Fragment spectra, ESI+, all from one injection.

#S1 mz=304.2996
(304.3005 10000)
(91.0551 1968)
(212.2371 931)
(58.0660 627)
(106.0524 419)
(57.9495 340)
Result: Ion formula C21H38N+; adduct and structure open. Class: Benzene and substituted derivatives. RT = 7.2 min.
Peak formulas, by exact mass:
  58.0660 C3H8N+
  91.0551 C7H7+
  304.3005 precursor

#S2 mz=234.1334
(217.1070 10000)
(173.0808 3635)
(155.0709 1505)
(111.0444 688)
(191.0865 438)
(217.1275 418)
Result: [M+NH4]+ of C10H16O5: Lactone G (AA-DEG), O=C1CCCCC(=O)OCCOCCO1, or an isomer much like it. RT = 7.2 min.
Peak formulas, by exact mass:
  111.0444 C6H7O2+
  155.0709 C8H11O3+
  173.0808 C8H13O4+
  217.1070 C10H17O5+
Candidates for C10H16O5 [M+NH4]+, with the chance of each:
  Lactone G (AA-DEG), O=C1CCCCC(=O)OCCOCCO1: 45%
  something else: 55%

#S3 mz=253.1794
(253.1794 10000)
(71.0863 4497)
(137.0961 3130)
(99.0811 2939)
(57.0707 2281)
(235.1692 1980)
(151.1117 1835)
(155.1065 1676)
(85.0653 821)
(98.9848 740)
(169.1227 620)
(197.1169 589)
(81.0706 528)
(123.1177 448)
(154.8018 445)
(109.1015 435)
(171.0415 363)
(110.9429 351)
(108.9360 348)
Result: Ion formula C15H25O3+; adduct and structure open. RT = 7.4 min.
Peak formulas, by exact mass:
  57.0707 C4H9+
  71.0863 C5H11+
  81.0706 C6H9+
  85.0653 C5H9O+
  99.0811 C6H11O+
  109.1015 C8H13+
  123.1177 C9H15+
  137.0961 C9H13O+
  151.1117 C10H15O+
  155.1065 C9H15O2+
  169.1227 C10H17O2+
  253.1794 precursor

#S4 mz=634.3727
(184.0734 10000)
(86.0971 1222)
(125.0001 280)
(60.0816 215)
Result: Ion formula C31H57NO10P+; adduct and structure open. Class: Glycerophospholipids. RT = 7.4 min.
Peak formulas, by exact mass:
  86.0971 C5H12N+

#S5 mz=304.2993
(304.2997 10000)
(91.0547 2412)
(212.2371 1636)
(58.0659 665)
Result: [M]+ of C21H38N: Benzododecinium, CCCCCCCCCCCC[N+](C)(C)Cc1ccccc1, or an isomer much like it. Class: Benzene and substituted derivatives. RT = 8.0 min.
Peak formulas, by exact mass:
  58.0659 C3H8N+
  91.0547 C7H7+
  304.2997 precursor
Candidates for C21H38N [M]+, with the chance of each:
  Benzododecinium, CCCCCCCCCCCC[N+](C)(C)Cc1ccccc1: 97%
  something else: 3%

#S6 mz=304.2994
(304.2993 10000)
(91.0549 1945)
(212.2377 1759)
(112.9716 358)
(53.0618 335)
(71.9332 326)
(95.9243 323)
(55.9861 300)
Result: Ion formula C21H38N+; adduct and structure open. Class: Benzene and substituted derivatives. RT = 8.4 min.
Peak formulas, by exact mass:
  91.0549 C7H7+
  212.2377 C14H30N+
  304.2993 precursor

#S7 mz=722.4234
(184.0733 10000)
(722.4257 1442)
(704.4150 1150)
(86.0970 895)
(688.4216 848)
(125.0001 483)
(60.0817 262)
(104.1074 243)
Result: Formula only (level 4): C35H64NO12P, [M+H]+. RT = 8.8 min.
Peak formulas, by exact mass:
  86.0970 C5H12N+
  704.4150 C35H63NO11P+
  722.4257 precursor

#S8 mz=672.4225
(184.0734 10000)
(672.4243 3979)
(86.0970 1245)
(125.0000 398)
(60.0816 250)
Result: Ion formula C35H63NO9P+; adduct and structure open. RT = 9.0 min.
Peak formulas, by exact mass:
  86.0970 C5H12N+
  672.4243 precursor

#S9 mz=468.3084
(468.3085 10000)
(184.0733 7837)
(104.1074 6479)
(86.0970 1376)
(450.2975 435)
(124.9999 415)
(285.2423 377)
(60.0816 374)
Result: Level 3: LPC 14:0 | C22H46NO7P | [M+H]+. RT = 9.1 min.
Peak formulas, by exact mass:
  60.0816 C3H10N+
  86.0970 C5H12N+
  104.1074 C5H14NO+
  468.3085 precursor

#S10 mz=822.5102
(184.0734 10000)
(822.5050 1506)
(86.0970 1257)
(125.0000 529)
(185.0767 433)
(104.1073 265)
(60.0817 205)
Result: Fragments are those of a phosphatidylcholine. Mass fits PC 40:12, C48H72NO8P, as [M+H]+. RT = 9.3 min.
Peak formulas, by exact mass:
  86.0970 C5H12N+
  822.5050 precursor

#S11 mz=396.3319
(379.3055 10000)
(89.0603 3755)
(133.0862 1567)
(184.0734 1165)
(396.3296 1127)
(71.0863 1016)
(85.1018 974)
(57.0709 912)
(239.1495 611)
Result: Ion C20H46NO6+, likely [M+NH4]+ of C20H42O6; structure open. Class: Organooxygen compounds. RT = 9.4 min.
Peak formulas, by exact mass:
  57.0709 C4H9+
  71.0863 C5H11+
  85.1018 C6H13+
  89.0603 C4H9O2+
  133.0862 C6H13O3+
  239.1495 C10H23O6+
  379.3055 C20H43O6+
  396.3296 precursor
Candidates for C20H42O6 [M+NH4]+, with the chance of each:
  2-[2-[2-[2-(2-decoxyethoxy)ethoxy]ethoxy]ethoxy]ethanol, CCCCCCCCCCOCCOCCOCCOCCOCCO: 35%
  CC(C)CCCCCCCOCCOCCOCCOCCOCCO: 11%
  CCCCCCC(C)CCOCCOCCOCCOCCOCCO: 5%
  CCCCC(C)CCCCOCCOCCOCCOCCOCCO: 5%
  CCCCCCCC(C)COCCOCCOCCOCCOCCO: 5%
  something else: 39%

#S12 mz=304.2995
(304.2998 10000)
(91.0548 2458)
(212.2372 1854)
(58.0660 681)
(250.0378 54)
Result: [M]+ of C21H38N: Benzododecinium, CCCCCCCCCCCC[N+](C)(C)Cc1ccccc1, or an isomer much like it. Class: Benzene and substituted derivatives. RT = 9.5 min.
Peak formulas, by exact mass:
  58.0660 C3H8N+
  91.0548 C7H7+
  212.2372 C14H30N+
  304.2998 precursor
Candidates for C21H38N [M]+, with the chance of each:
  Benzododecinium, CCCCCCCCCCCC[N+](C)(C)Cc1ccccc1: 97%
  something else: 3%

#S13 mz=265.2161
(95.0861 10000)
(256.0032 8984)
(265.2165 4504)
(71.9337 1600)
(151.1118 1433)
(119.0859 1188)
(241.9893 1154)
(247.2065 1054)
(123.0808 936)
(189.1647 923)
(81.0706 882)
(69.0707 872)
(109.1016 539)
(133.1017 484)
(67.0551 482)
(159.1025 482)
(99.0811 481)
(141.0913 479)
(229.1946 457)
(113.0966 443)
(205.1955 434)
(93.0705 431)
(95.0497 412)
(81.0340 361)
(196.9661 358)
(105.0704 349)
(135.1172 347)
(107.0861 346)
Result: Ion formula C17H29O2+; adduct and structure open. RT = 9.6 min.
Peak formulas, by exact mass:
  67.0551 C5H7+
  69.0707 C5H9+
  81.0706 C6H9+
  93.0705 C7H9+
  95.0497 C6H7O+
  95.0861 C7H11+
  99.0811 C6H11O+
  109.1016 C8H13+
  113.0966 C7H13O+
  119.0859 C9H11+
  123.0808 C8H11O+
  133.1017 C10H13+
  141.0913 C8H13O2+
  151.1118 C10H15O+
  189.1647 C14H21+
  205.1955 C15H25+
  247.2065 C17H27O+
  265.2165 precursor
Candidates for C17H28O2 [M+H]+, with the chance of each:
  Guaiol acetate, CC(=O)OC(C)(C)C1CCC(C)C2=C(C1)C(C)CC2: 21%
  beta-Caryophyllene alcohol acetate, CC(=O)OC12CCCC(C)(CCC3C1CC3(C)C)C2: 17%
  CC(=O)OC1(C)CCC2C(C3C(C)CCC31)C2(C)C: 4%
  something else: 58%

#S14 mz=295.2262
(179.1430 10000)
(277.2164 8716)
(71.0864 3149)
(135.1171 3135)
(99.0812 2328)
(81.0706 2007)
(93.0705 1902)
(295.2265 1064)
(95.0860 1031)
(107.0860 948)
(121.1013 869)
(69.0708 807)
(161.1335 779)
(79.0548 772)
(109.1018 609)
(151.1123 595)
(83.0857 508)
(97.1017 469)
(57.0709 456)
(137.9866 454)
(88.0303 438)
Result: Ion C18H31O3+, likely [M+H]+ of C18H30O3; structure open. RT = 9.6 min.
Peak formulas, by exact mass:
  57.0709 C4H9+
  69.0708 C5H9+
  71.0864 C5H11+
  79.0548 C6H7+
  81.0706 C6H9+
  83.0857 C6H11+
  93.0705 C7H9+
  95.0860 C7H11+
  97.1017 C7H13+
  99.0812 C6H11O+
  107.0860 C8H11+
  109.1018 C8H13+
  121.1013 C9H13+
  135.1171 C10H15+
  151.1123 C10H15O+
  161.1335 C12H17+
  179.1430 C12H19O+
  277.2164 C18H29O2+
  295.2265 precursor

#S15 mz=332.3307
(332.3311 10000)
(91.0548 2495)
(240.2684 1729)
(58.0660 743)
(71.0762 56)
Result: [M]+ of C23H42N: Benzyl-dimethyl-tetradecylammonium, CCCCCCCCCCCCCC[N+](C)(C)Cc1ccccc1, or an isomer much like it. Class: Benzene and substituted derivatives. RT = 10.2 min.
Peak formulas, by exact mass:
  58.0660 C3H8N+
  91.0548 C7H7+
  332.3311 precursor
Candidates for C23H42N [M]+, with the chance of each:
  Benzyl-dimethyl-tetradecylammonium, CCCCCCCCCCCCCC[N+](C)(C)Cc1ccccc1: 97%
  something else: 3%

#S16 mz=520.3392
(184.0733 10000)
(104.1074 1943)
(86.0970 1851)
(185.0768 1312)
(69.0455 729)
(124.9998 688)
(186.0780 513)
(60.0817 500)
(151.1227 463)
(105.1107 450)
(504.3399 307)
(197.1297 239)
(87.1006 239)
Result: Level 3: LPC 18:2 | C26H50NO7P | [M+H]+. RT = 10.3 min.
Peak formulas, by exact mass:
  60.0817 C3H10N+
  86.0970 C5H12N+
  104.1074 C5H14NO+

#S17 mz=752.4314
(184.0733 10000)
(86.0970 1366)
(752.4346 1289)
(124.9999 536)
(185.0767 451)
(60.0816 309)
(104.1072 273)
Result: Not annotated. RT = 10.3 min

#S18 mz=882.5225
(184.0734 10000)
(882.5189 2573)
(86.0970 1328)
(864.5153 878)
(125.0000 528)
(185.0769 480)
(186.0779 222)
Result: Unknown. RT = 10.6 min

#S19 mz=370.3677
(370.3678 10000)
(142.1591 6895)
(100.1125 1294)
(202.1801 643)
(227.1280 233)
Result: Ion C23H48NO2+, likely [M+H]+ of C23H47NO2; structure open. Class: Fatty Acyls. RT = 10.7 min.
Peak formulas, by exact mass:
  100.1125 C6H14N+
  142.1591 C9H20N+
  202.1801 C11H24NO2+
  370.3678 precursor
Candidates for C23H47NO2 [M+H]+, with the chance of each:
  CCCCCCCCCCCCOC(=O)CCN(CCCC)CCCC (in silico): 15%
  something else: 85%

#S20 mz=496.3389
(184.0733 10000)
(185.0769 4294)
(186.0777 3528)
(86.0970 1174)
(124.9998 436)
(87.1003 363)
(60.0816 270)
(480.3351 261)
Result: Ion formula C24H51NO7P+; adduct and structure open. Class: Glycerophospholipids. RT = 10.8 min.
Peak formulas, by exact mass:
  86.0970 C5H12N+
  186.0777 C8H12NO4+

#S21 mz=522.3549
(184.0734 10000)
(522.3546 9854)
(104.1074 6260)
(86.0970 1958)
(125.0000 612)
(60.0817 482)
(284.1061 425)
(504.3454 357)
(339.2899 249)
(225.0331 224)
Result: Level 3: LPC 18:1 | C26H52NO7P | [M+H]+. Double-bond position and branching are not determined. RT = 11.3 min.
Peak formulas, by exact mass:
  60.0817 C3H10N+
  86.0970 C5H12N+
  104.1074 C5H14NO+
  284.1061 C13H19NO4P+
  522.3546 precursor

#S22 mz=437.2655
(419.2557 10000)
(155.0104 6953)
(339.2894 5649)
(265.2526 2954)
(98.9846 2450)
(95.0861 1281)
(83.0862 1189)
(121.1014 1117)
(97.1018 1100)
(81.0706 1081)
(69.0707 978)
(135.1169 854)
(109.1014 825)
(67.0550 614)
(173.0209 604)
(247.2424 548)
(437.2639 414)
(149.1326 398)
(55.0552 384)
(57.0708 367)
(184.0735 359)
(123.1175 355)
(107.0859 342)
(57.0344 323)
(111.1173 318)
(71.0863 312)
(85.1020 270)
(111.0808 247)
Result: Ion C21H42O7P+, likely [M+H]+ of C21H41O7P; structure open. Class: Glycerophospholipids. RT = 11.3 min.
Peak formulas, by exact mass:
  67.0550 C5H7+
  69.0707 C5H9+
  81.0706 C6H9+
  83.0862 C6H11+
  95.0861 C7H11+
  97.1018 C7H13+
  98.9846 H4O4P+
  109.1014 C8H13+
  121.1014 C9H13+
  135.1169 C10H15+
  155.0104 C3H8O5P+
  173.0209 C3H10O6P+
  247.2424 C18H31+
  265.2526 C18H33O+
  419.2557 C21H40O6P+
  437.2639 precursor

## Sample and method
Mass spectrometer: Q Exactive
This injection: run type: standard; method: reverse phase LC, Q Exactive, positive mode; material: lipid standard mix
Project: MetaboLights MTBLS378 - GNPS FDR-controlled metabolite annotation for high-resolution imaging mass spectrometry imaging MS (LC-MS assay)
Repository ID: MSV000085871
